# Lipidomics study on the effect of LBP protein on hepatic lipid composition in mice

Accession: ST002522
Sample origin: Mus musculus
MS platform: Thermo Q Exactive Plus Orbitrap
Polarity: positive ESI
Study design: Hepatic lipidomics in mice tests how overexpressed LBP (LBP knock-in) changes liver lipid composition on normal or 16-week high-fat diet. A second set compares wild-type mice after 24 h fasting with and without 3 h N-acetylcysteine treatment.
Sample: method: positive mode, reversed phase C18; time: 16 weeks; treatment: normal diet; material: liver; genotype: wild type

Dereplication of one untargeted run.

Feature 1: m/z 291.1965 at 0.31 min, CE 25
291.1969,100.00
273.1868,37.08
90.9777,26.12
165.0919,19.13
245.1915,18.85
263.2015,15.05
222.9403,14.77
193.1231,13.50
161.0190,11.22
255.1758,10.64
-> Main product ions: 273.1868 C18H25O2+, 165.0919 C10H13O2+. The ion is C18H27O3+. Confidence 0.98.

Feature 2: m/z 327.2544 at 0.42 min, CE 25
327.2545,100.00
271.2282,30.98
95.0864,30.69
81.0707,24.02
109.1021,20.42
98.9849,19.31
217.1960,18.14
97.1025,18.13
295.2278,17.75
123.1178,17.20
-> Main product ions: 271.2282 C16H31O3+, 95.0864 C7H11+. The ion is C19H35O4+. Confidence 0.97.

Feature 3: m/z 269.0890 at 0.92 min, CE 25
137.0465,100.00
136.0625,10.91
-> C10H12N4O5, seen as [M+H]+; assigned to Inosine, O=c1nc[nH]c2c1ncn2C1OC(CO)C(O)C1O. Confidence 0.91.
Chance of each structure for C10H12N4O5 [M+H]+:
- Inosine, O=c1nc[nH]c2c1ncn2C1OC(CO)C(O)C1O: 0.91
- other: 0.09

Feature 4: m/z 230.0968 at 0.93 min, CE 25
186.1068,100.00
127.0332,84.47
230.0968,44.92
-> Fragment formulas: 186.1068 C8H16N3S+, 127.0332 C5H7N2S+. The ion is C9H16N3O2S+. Confidence 1.00.

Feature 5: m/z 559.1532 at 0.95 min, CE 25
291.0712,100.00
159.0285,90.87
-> The ion is C20H24N8NaO10+. Confidence 0.98.

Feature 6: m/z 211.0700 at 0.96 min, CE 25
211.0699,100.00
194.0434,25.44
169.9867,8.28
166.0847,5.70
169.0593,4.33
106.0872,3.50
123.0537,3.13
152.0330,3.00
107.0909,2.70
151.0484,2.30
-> Main product ions: 194.0434 C7H9NNaO4+, 169.0593 C5H10N2NaO3+, 106.0872 C4H12NO2+. C7H12N2O4, seen as [M+Na]+; assigned to Aceglutamide, CC(=O)NC(CCC(N)=O)C(=O)O. Confidence 0.90.
Chance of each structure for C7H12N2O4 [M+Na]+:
- Aceglutamide, CC(=O)NC(CCC(N)=O)C(=O)O: 0.90
- other: 0.10

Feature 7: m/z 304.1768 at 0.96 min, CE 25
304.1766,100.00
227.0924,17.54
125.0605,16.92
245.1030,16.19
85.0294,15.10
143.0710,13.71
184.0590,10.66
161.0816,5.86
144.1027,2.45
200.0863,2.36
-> [M+H]+ of CAR 7:1;O2, C14H25NO6 (rule-based lipid annotation). Only the carbons, unsaturation and extra oxygens of the chain are known.

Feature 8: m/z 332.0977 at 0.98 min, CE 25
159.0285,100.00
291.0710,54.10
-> The ion is C12H15N5NaO5+. Another ion of the same compound would help confirm this. Confidence 0.96.
